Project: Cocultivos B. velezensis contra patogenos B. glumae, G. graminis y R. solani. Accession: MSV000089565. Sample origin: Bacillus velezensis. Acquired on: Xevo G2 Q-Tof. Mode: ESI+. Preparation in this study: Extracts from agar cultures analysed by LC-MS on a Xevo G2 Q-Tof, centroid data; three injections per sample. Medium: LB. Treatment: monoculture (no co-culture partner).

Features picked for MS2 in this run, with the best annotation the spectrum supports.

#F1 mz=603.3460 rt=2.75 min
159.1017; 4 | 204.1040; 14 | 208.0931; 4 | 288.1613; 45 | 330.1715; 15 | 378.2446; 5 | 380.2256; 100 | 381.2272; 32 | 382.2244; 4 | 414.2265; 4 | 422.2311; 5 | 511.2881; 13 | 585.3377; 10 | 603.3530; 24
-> Formula only (level 4): C29H43FN8O5, [M+H]+.

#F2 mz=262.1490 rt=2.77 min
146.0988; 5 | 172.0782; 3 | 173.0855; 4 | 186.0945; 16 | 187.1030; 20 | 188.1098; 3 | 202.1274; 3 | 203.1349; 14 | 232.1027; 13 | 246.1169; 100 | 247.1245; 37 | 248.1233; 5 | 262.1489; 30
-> Main product ions: 246.1169 C11H20NO3S+, 232.1027 C10H18NO3S+. Formula C12H23NO3S ([M+H]+), rings plus double bonds: 2. No structure assigned.

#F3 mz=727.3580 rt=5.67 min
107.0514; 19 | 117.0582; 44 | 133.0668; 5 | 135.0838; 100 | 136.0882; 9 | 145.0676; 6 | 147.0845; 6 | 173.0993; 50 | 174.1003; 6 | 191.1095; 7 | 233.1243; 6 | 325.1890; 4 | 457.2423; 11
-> Assigned ions: 233.1243 C9H18FN4S+, 147.0845 C7H15OS+, 135.0838 C6H15OS+, 107.0514 C4H8FO2+. Formula only (level 4): C39H47FN8O3S, [M+H]+.

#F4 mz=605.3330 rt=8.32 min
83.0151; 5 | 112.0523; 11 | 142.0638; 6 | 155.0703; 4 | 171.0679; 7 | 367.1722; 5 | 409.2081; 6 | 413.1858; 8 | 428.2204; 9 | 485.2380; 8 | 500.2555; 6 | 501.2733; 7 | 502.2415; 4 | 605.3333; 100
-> Not annotated.

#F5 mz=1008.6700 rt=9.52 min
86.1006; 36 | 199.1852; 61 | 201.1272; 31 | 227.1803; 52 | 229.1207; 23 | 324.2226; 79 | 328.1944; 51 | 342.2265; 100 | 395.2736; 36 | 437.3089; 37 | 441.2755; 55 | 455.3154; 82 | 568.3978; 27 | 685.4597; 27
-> Assigned ions: 437.3089 C29H41O3+, 328.1944 C20H26NO3+, 227.1803 C17H23+. Level 3: related to the [M+H]+ ion of Surfactin B, CC(C)CCCCCCCCC1CC(=O)NC(CCC(=O)O)C(=O)NC(CC(C)C)C(=O)NC(CC(C)C)C(=O)NC(C(C)C)C(=O)NC(CC(=O)O)C(=O)NC(CC(C)C)C(=O)NC(CC(C)C)C(=O)O1, with -CH2 (-14.0157 Da). So [M+H]+ of C51H89N7O13. Treat the relationship as a lead only.
